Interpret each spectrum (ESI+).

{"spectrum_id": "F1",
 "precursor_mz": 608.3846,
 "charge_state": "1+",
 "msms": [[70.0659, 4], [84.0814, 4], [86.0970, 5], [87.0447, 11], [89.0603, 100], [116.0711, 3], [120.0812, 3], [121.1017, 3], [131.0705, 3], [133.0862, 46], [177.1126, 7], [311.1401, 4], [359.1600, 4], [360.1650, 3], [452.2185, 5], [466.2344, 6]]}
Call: Best structure, with high confidence: HO-PEG13-OH, OCCOCCOCCOCCOCCOCCOCCOCCOCCOCCOCCOCCOCCO (C26H54O14, [M+NH4]+). Likely class: Organooxygen compounds. (p = 0.94). Eluted at 10.1 min.
Annotated peaks: 177.1126 C8H17O4+ (piece *CCOCCOCCOCCO) | 133.0862 C6H13O3+ (piece *CCOCCOCCO) | 89.0603 C4H9O2+ (piece *CCOCCO) | 87.0447 C4H7O2+
Structure candidates for C26H54O14 [M+NH4]+, most likely first: HO-PEG13-OH, OCCOCCOCCOCCOCCOCCOCCOCCOCCOCCOCCOCCOCCO (0.94) | none of these (0.06)

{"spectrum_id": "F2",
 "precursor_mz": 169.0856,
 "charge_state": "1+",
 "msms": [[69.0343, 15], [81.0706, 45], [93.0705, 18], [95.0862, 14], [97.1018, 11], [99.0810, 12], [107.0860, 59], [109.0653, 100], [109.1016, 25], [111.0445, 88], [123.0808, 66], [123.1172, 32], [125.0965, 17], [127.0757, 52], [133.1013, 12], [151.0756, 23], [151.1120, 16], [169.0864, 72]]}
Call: The ion is C9H13O3+. (p = 1.00). Eluted at 10.1 min.
Annotated peaks: 169.0864 C9H13O3+ precursor | 151.0756 C9H11O2+ | 127.0757 C7H11O2+ | 125.0965 C8H13O+ | 123.0808 C8H11O+ | 111.0445 C6H7O2+ | 109.0653 C7H9O+ | 107.0860 C8H11+ | 99.0810 C6H11O+ | 97.1018 C7H13+ | 95.0862 C7H11+ | 93.0705 C7H9+ | 81.0706 C6H9+ | 69.0343 C4H5O+

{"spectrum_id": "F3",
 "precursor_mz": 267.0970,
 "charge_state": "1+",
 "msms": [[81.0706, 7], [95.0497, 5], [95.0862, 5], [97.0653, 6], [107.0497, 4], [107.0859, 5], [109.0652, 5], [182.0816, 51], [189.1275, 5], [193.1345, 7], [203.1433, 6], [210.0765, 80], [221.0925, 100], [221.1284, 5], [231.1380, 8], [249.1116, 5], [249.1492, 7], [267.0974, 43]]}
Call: Ion C12H15N2O5+, likely [M+H]+ of C12H14N2O5; structure open. Likely class: Carboxylic acids and derivatives. (p = 0.91). Eluted at 10.1 min.
Annotated peaks: 267.0974 C12H15N2O5+ precursor | 221.0925 C11H13N2O3+ | 210.0765 C10H12NO4+ | 182.0816 C9H12NO3+ | 109.0652 C7H9O+ | 107.0859 C8H11+ | 107.0497 C7H7O+ | 97.0653 C6H9O+ | 95.0862 C7H11+ | 95.0497 C6H7O+ | 81.0706 C6H9+
Structure candidates for C12H14N2O5 [M+H]+, most likely first: O=C(O)CCCc1ccc(C(=O)NCC(=O)O)nc1 (in silico) (0.19) | none of these (0.81)

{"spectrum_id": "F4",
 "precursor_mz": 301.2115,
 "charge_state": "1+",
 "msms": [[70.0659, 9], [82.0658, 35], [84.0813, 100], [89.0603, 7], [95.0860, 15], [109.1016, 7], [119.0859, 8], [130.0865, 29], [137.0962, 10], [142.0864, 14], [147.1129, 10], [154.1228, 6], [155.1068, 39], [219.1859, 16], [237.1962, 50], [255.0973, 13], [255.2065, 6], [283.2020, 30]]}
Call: Ion C15H29N2O4+, likely [M+H]+ of C15H28N2O4; structure open. Likely class: Carboxylic acids and derivatives. (p = 0.84). Eluted at 10.1 min.
Annotated peaks: 283.2020 C15H27N2O3+ | 255.2065 C14H27N2O2+ | 237.1962 C14H25N2O+ | 219.1859 C14H23N2+ | 155.1068 C9H15O2+ | 154.1228 C9H16NO+ | 147.1129 C6H15N2O2+ | 142.0864 C7H12NO2+ | 137.0962 C9H13O+ | 130.0865 C6H12NO2+ | 119.0859 C9H11+ | 109.1016 C8H13+ | 95.0860 C7H11+ | 84.0813 C5H10N+ | 82.0658 C5H8N+ | 70.0659 C4H8N+

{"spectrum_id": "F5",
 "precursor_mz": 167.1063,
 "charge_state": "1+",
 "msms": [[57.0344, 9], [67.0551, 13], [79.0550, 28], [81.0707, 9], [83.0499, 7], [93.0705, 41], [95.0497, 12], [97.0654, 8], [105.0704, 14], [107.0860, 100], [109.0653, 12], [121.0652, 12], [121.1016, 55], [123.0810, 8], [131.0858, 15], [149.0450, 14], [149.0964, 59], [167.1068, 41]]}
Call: The ion is C10H15O2+. (p = 1.00). Eluted at 10.1 min.
Annotated peaks: 167.1068 C10H15O2+ precursor | 149.0964 C10H13O+ | 131.0858 C10H11+ | 123.0810 C8H11O+ | 121.1016 C9H13+ | 121.0652 C8H9O+ | 109.0653 C7H9O+ | 107.0860 C8H11+ | 105.0704 C8H9+ | 97.0654 C6H9O+ | 95.0497 C6H7O+ | 93.0705 C7H9+ | 83.0499 C5H7O+ | 81.0707 C6H9+ | 79.0550 C6H7+ | 67.0551 C5H7+ | 57.0344 C3H5O+

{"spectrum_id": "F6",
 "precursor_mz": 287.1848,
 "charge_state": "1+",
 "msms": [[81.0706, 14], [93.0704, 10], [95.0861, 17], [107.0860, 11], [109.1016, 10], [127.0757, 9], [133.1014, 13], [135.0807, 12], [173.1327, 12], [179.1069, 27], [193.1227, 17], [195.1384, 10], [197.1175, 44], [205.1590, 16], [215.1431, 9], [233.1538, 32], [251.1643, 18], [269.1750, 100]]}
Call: Ion C15H27O5+, likely [M+H]+ of C15H26O5; structure open. (p = 0.93). Eluted at 10.1 min.
Annotated peaks: 269.1750 C15H25O4+ | 251.1643 C15H23O3+ | 233.1538 C15H21O2+ | 215.1431 C15H19O+ | 205.1590 C14H21O+ | 197.1175 C11H17O3+ | 195.1384 C12H19O2+ | 193.1227 C12H17O2+ | 173.1327 C13H17+ | 135.0807 C9H11O+ | 133.1014 C10H13+ | 127.0757 C7H11O2+ | 109.1016 C8H13+ | 107.0860 C8H11+ | 95.0861 C7H11+ | 93.0704 C7H9+ | 81.0706 C6H9+

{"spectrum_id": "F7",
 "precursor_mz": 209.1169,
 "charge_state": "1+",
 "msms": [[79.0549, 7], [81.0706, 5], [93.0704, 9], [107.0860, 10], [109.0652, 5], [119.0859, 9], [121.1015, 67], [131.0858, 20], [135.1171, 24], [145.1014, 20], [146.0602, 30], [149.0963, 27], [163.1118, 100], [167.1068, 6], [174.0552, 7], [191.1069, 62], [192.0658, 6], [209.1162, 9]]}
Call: The ion is C12H17O3+. (p = 1.00). Eluted at 10.1 min.
Annotated peaks: 209.1162 C12H17O3+ precursor | 191.1069 C12H15O2+ | 167.1068 C10H15O2+ | 163.1118 C11H15O+ | 149.0963 C10H13O+ | 145.1014 C11H13+ | 135.1171 C10H15+ | 131.0858 C10H11+ | 121.1015 C9H13+ | 119.0859 C9H11+ | 109.0652 C7H9O+ | 107.0860 C8H11+ | 93.0704 C7H9+ | 81.0706 C6H9+ | 79.0549 C6H7+

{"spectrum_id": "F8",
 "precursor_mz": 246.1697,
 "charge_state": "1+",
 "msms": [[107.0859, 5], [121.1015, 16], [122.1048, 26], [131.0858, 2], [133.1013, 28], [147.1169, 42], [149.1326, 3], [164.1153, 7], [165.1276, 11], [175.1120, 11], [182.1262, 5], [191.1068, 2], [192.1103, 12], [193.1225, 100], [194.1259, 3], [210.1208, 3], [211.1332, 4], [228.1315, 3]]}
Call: Ion C12H24NO4+, likely [M+NH4]+ of C12H20O4; structure open. (p = 0.97). Eluted at 10.1 min.
Annotated peaks: 193.1225 C12H17O2+ | 175.1120 C12H15O+ | 165.1276 C11H17O+ | 147.1169 C11H15+ | 133.1013 C10H13+ | 121.1015 C9H13+ | 107.0859 C8H11+

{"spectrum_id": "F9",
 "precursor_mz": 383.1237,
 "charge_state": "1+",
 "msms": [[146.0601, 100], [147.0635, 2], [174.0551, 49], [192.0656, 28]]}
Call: The ion is C20H19N2O6+. Likely class: Indoles and derivatives. (p = 0.94). Eluted at 10.1 min.
Annotated peaks: 192.0656 C10H10NO3+ | 174.0551 C10H8NO2+ | 146.0601 C9H8NO+

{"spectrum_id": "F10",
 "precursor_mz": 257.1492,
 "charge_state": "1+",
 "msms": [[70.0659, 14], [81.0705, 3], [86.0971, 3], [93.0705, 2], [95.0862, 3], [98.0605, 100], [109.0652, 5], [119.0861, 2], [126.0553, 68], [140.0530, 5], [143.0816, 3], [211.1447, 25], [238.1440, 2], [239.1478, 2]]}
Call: Ion C12H21N2O4+, likely [M+H]+ of C12H20N2O4; structure open. Likely class: Carboxylic acids and derivatives. (p = 0.89). Eluted at 10.1 min.
Annotated peaks: 211.1447 C11H19N2O2+ | 126.0553 C6H8NO2+ | 109.0652 C7H9O+ | 98.0605 C5H8NO+ | 70.0659 C4H8N+
Structure candidates for C12H20N2O4 [M+H]+, most likely first: CCC(C)C(NC(=O)CN1CCCC1=O)C(=O)O (0.16) | CCC(C)C(NC(=O)C1CCCN1C=O)C(=O)O (in silico) (0.12) | none of these (0.72)

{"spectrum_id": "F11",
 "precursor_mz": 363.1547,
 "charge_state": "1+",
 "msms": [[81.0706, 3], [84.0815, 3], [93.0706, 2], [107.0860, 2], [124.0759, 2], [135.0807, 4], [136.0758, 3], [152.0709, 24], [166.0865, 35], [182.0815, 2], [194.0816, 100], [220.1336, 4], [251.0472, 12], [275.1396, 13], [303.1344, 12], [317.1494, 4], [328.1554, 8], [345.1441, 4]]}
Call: Best ion formula, uncertain: C18H23N2O6+. (p = 0.50). Eluted at 10.1 min.
Annotated peaks: 345.1441 C18H21N2O5+ | 303.1344 C16H19N2O4+ | 275.1396 C15H19N2O3+ | 220.1336 C13H18NO2+ | 194.0816 C10H12NO3+ | 166.0865 C9H12NO2+ | 152.0709 C8H10NO2+ | 135.0807 C9H11O+

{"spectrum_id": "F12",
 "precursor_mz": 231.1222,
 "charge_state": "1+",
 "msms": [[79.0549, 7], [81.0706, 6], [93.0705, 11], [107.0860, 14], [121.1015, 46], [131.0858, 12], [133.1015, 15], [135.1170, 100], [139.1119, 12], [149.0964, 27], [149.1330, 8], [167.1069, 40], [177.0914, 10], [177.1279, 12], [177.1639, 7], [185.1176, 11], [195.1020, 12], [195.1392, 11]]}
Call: Ion C11H19O5+, likely [M+H]+ of C11H18O5; structure open. (p = 0.72). Eluted at 10.1 min.
Annotated peaks: 195.1020 C11H15O3+ | 185.1176 C10H17O3+ | 177.0914 C11H13O2+ | 167.1069 C10H15O2+ | 149.0964 C10H13O+ | 139.1119 C9H15O+ | 135.1170 C10H15+ | 133.1015 C10H13+ | 131.0858 C10H11+ | 121.1015 C9H13+ | 107.0860 C8H11+ | 93.0705 C7H9+ | 81.0706 C6H9+ | 79.0549 C6H7+

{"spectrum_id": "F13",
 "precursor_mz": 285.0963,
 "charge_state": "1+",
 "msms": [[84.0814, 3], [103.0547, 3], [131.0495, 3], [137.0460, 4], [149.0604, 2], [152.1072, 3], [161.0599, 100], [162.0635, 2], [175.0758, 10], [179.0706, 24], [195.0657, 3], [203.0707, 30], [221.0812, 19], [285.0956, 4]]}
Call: The ion is C13H17O7+. (p = 0.96). Eluted at 10.2 min.
Annotated peaks: 285.0956 C13H17O7+ precursor | 221.0812 C12H13O4+ | 203.0707 C12H11O3+ | 179.0706 C10H11O3+ | 175.0758 C11H11O2+ | 161.0599 C10H9O2+

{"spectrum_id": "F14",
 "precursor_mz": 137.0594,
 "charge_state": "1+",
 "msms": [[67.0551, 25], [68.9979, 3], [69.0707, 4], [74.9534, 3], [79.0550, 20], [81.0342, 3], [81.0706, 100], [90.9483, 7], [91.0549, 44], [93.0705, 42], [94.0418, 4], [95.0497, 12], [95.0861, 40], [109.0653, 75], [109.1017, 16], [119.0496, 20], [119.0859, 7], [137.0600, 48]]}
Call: The ion is C8H9O2+. (p = 1.00). Eluted at 10.2 min.
Annotated peaks: 137.0600 C8H9O2+ precursor | 119.0496 C8H7O+ | 109.0653 C7H9O+ | 95.0497 C6H7O+ | 93.0705 C7H9+ | 91.0549 C7H7+ | 81.0706 C6H9+ | 79.0550 C6H7+ | 67.0551 C5H7+

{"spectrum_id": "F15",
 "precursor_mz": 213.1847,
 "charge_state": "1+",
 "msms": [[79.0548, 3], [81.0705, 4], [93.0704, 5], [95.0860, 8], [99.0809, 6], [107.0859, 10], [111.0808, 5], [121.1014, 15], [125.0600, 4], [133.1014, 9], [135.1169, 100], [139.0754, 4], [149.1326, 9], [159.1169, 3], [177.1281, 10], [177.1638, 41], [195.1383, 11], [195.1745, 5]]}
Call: Ion C13H25O2+, likely [M+H]+ of C13H24O2; structure open. (p = 0.98). Eluted at 10.2 min.
Annotated peaks: 195.1745 C13H23O+ | 177.1638 C13H21+ | 149.1326 C11H17+ | 135.1169 C10H15+ | 133.1014 C10H13+ | 111.0808 C7H11O+ | 107.0859 C8H11+ | 99.0809 C6H11O+ | 95.0860 C7H11+ | 93.0704 C7H9+ | 81.0705 C6H9+

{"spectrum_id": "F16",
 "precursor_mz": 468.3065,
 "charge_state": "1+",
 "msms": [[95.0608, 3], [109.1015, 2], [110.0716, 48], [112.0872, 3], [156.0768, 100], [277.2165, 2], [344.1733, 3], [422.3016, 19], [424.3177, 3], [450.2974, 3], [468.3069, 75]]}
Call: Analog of *NC(Cc1cnc[nH]1)C(=O)O with * = one 13:1 alkyl chain; mass difference +132.0423, +C5H8O4. (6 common, 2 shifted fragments) Ion C24H42N3O6+, neutral C24H41N3O6. The scaffold is a hypothesis. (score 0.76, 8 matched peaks). Eluted at 10.2 min.
Annotated peaks: 468.3069 C24H42N3O6+ precursor | 424.3177 C23H42N3O4+ | 422.3016 C23H40N3O4+ | 156.0768 C6H10N3O2+ | 112.0872 C5H10N3+ | 110.0716 C5H8N3+ | 95.0608 C5H7N2+

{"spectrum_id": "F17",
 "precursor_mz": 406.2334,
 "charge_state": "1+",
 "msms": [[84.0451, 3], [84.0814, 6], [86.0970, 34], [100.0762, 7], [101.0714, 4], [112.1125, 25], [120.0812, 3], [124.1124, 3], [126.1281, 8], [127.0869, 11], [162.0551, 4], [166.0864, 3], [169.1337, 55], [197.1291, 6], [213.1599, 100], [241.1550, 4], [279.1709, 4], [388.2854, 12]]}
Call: Ion C21H32N3O5+, likely [M+H]+ of C21H31N3O5; structure open. (p = 0.95). Eluted at 10.2 min.
Annotated peaks: 279.1709 C15H23N2O3+ | 213.1599 C11H21N2O2+ | 197.1291 C10H17N2O2+ | 169.1337 C9H17N2O+ | 127.0869 C6H11N2O+ | 126.1281 C8H16N+ | 112.1125 C7H14N+ | 100.0762 C5H10NO+ | 86.0970 C5H12N+ | 84.0814 C5H10N+

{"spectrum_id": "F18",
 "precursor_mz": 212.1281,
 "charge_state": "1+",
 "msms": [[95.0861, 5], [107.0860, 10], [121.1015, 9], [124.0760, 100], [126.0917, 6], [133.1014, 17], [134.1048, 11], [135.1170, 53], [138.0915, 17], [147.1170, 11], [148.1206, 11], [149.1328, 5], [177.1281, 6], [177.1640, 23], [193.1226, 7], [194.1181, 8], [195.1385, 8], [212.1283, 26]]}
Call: Best ion formula, uncertain: C11H18NO3+. (p = 0.76). Eluted at 10.2 min.
Annotated peaks: 212.1283 C11H18NO3+ precursor | 194.1181 C11H16NO2+ | 138.0915 C8H12NO+ | 135.1170 C10H15+ | 133.1014 C10H13+ | 126.0917 C7H12NO+ | 124.0760 C7H10NO+ | 121.1015 C9H13+ | 107.0860 C8H11+ | 95.0861 C7H11+

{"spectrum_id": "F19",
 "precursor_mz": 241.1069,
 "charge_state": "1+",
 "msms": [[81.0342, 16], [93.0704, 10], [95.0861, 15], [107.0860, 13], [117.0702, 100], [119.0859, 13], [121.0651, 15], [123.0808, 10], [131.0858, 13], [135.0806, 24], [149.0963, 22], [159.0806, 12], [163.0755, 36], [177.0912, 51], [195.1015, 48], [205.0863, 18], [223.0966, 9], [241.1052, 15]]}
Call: Ion C12H17O5+, likely [M+H]+ of C12H16O5; structure open. (p = 0.94). Eluted at 10.2 min.
Annotated peaks: 241.1052 C12H17O5+ precursor | 223.0966 C12H15O4+ | 205.0863 C12H13O3+ | 195.1015 C11H15O3+ | 177.0912 C11H13O2+ | 163.0755 C10H11O2+ | 159.0806 C11H11O+ | 149.0963 C10H13O+ | 135.0806 C9H11O+ | 131.0858 C10H11+ | 123.0808 C8H11O+ | 121.0651 C8H9O+ | 119.0859 C9H11+ | 117.0702 C9H9+ | 107.0860 C8H11+ | 95.0861 C7H11+ | 93.0704 C7H9+ | 81.0342 C5H5O+

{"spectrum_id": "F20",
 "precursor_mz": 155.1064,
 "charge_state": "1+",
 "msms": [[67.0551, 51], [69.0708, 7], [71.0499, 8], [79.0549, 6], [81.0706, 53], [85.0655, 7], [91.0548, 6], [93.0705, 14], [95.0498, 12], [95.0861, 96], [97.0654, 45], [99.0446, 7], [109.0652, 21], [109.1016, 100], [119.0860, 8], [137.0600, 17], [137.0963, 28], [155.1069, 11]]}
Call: The ion is C9H15O2+. (p = 1.00). Eluted at 10.2 min.
Annotated peaks: 155.1069 C9H15O2+ precursor | 137.0963 C9H13O+ | 119.0860 C9H11+ | 109.1016 C8H13+ | 109.0652 C7H9O+ | 99.0446 C5H7O2+ | 97.0654 C6H9O+ | 95.0861 C7H11+ | 95.0498 C6H7O+ | 93.0705 C7H9+ | 91.0548 C7H7+ | 85.0655 C5H9O+ | 81.0706 C6H9+ | 79.0549 C6H7+ | 71.0499 C4H7O+ | 69.0708 C5H9+ | 67.0551 C5H7+

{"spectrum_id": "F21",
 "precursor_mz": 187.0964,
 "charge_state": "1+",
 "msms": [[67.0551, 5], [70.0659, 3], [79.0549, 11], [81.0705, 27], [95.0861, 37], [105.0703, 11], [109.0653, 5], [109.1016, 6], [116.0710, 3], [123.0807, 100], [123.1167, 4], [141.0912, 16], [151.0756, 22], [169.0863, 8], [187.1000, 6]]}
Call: The ion is C9H15O4+. (p = 1.00). Eluted at 10.2 min.
Annotated peaks: 169.0863 C9H13O3+ | 151.0756 C9H11O2+ | 141.0912 C8H13O2+ | 123.0807 C8H11O+ | 109.1016 C8H13+ | 109.0653 C7H9O+ | 105.0703 C8H9+ | 95.0861 C7H11+ | 81.0705 C6H9+ | 79.0549 C6H7+ | 67.0551 C5H7+

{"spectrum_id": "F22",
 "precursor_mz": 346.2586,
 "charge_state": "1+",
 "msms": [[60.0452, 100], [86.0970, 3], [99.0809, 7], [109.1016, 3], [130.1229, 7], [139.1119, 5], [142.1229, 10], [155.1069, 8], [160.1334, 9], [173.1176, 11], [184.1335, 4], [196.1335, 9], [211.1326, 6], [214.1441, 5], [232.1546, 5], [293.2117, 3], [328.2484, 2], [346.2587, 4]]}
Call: Level 4: C18H35NO5 | [M+H]+. Eluted at 10.2 min.
Annotated peaks: 346.2587 C18H36NO5+ precursor | 232.1546 C11H22NO4+ | 214.1441 C11H20NO3+ | 173.1176 C9H17O3+ | 160.1334 C8H18NO2+ | 155.1069 C9H15O2+ | 142.1229 C8H16NO+ | 139.1119 C9H15O+ | 130.1229 C7H16NO+ | 99.0809 C6H11O+ | 60.0452 C2H6NO+

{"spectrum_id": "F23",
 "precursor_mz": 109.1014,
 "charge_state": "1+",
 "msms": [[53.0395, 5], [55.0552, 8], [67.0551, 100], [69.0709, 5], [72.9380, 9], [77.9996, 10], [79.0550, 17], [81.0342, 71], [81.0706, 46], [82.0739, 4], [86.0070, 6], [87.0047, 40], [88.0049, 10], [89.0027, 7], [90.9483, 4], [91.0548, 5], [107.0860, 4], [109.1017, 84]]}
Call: The ion is C8H13+. (p = 1.00). Eluted at 10.2 min.
Annotated peaks: 109.1017 C8H13+ precursor | 81.0706 C6H9+ | 79.0550 C6H7+ | 69.0709 C5H9+ | 67.0551 C5H7+ | 55.0552 C4H7+ | 53.0395 C4H5+

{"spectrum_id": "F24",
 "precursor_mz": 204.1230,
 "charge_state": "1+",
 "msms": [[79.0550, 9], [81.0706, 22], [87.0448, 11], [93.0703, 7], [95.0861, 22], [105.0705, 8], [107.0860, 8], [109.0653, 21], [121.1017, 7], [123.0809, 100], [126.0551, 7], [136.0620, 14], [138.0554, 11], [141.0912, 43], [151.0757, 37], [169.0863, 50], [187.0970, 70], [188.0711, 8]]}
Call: The ion is C9H18NO4+. (p = 1.00). Eluted at 10.2 min.
Annotated peaks: 187.0970 C9H15O4+ | 169.0863 C9H13O3+ | 151.0757 C9H11O2+ | 141.0912 C8H13O2+ | 123.0809 C8H11O+ | 109.0653 C7H9O+ | 107.0860 C8H11+ | 105.0705 C8H9+ | 95.0861 C7H11+ | 93.0703 C7H9+ | 87.0448 C4H7O2+ | 81.0706 C6H9+ | 79.0550 C6H7+

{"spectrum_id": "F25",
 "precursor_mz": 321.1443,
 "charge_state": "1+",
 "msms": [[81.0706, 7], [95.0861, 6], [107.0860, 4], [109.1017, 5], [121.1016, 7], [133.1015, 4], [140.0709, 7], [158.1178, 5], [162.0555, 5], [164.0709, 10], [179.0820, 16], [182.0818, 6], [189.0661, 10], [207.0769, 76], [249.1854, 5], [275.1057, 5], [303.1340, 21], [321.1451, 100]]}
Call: Ion C16H21N2O5+, likely [M+H]+ of C16H20N2O5; structure open. (p = 0.82). Eluted at 10.3 min.
Annotated peaks: 321.1451 C16H21N2O5+ precursor | 303.1340 C16H19N2O4+ | 207.0769 C10H11N2O3+ | 189.0661 C10H9N2O2+ | 182.0818 C9H12NO3+ | 179.0820 C9H11N2O2+ | 164.0709 C9H10NO2+ | 162.0555 C9H8NO2+ | 158.1178 C8H16NO2+ | 140.0709 C7H10NO2+ | 133.1015 C10H13+ | 121.1016 C9H13+ | 109.1017 C8H13+ | 107.0860 C8H11+ | 95.0861 C7H11+ | 81.0706 C6H9+

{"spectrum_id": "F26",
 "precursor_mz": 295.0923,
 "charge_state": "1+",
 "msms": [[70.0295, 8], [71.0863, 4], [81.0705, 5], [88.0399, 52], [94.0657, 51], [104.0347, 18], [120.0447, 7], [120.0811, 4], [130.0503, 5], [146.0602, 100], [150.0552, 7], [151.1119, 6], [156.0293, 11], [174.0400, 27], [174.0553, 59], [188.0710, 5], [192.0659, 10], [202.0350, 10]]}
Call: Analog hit: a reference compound | CC(=O)NC(CC(=O)c1ccccc1N)C(=O)O | [M+H]+ | delta +43.9898 | +CO2. (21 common, 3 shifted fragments) That gives C13H14N2O6 ([M+H]+). Likely change: a carboxyl group added. The formula is firmer than the structure. Eluted at 10.3 min.
Annotated peaks: 202.0350 C7H8NO6+ | 192.0659 C10H10NO3+ | 174.0553 C10H8NO2+ | 174.0400 C6H8NO5+ | 150.0552 C8H8NO2+ | 146.0602 C9H8NO+ | 130.0503 C5H8NO3+ | 120.0447 C7H6NO+ | 104.0347 C3H6NO3+ | 94.0657 C6H8N+ | 88.0399 C3H6NO2+ | 81.0705 C6H9+ | 70.0295 C3H4NO+

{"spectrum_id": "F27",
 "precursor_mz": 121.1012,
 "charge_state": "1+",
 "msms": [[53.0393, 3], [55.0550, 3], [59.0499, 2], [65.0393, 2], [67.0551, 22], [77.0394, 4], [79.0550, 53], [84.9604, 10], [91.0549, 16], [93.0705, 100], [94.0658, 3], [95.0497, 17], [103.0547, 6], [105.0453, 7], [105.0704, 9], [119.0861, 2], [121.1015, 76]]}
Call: The ion is C9H13+. (p = 1.00). Eluted at 10.3 min.
Annotated peaks: 121.1015 C9H13+ precursor | 105.0704 C8H9+ | 93.0705 C7H9+ | 91.0549 C7H7+ | 79.0550 C6H7+ | 77.0394 C6H5+ | 67.0551 C5H7+
Structure candidates for C9H14O [M+H-H2O]+, most likely first: 2-methylocta-3,5,7-trien-2-ol, C=CC=CC=CC(C)(C)O (0.13) | nona-3,5,7-trien-2-ol, CC=CC=CC=CC(C)O (0.09) | 2,6-dimethylhept-5-en-3-yn-2-ol, CC(C)=CC#CC(C)(C)O (0.04) | none of these (0.74)

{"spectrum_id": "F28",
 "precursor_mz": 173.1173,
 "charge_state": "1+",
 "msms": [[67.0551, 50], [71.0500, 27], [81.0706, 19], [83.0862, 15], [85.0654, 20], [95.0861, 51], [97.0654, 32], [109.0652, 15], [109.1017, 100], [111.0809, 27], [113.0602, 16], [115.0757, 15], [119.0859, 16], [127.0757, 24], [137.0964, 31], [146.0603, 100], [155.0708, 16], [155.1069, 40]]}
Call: Ion C9H17O3+, likely [M+H]+ of C9H16O3; structure open. (p = 0.94). Eluted at 10.3 min.
Annotated peaks: 155.1069 C9H15O2+ | 137.0964 C9H13O+ | 127.0757 C7H11O2+ | 119.0859 C9H11+ | 115.0757 C6H11O2+ | 113.0602 C6H9O2+ | 111.0809 C7H11O+ | 109.1017 C8H13+ | 109.0652 C7H9O+ | 97.0654 C6H9O+ | 95.0861 C7H11+ | 85.0654 C5H9O+ | 83.0862 C6H11+ | 81.0706 C6H9+ | 71.0500 C4H7O+ | 67.0551 C5H7+

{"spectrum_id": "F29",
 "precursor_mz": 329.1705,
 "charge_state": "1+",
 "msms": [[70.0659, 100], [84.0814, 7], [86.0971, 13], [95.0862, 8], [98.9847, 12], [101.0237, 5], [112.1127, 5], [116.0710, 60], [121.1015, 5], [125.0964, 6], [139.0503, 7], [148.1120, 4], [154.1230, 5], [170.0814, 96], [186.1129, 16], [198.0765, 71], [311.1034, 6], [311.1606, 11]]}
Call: Ion C15H25N2O6+, likely [M+H]+ of C15H24N2O6; structure open. Likely class: Carboxylic acids and derivatives. (p = 0.96). Eluted at 10.3 min.
Annotated peaks: 311.1606 C15H23N2O5+ | 198.0765 C9H12NO4+ | 186.1129 C9H16NO3+ | 170.0814 C8H12NO3+ | 154.1230 C9H16NO+ | 148.1120 C10H14N+ | 139.0503 C6H7N2O2+ | 125.0964 C8H13O+ | 121.1015 C9H13+ | 116.0710 C5H10NO2+ | 112.1127 C7H14N+ | 101.0237 C4H5O3+ | 95.0862 C7H11+ | 86.0971 C5H12N+ | 84.0814 C5H10N+ | 70.0659 C4H8N+

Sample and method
Sample origin: Mus musculus
Acquired on: Q-Exactive
Study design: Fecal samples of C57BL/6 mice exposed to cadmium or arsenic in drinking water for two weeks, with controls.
Time: 2 weeks exposure
Medium: drinking water
Material: feces
Strain: C57BL/6
Method: nanoLC Q-Exactive positive DDA
Study: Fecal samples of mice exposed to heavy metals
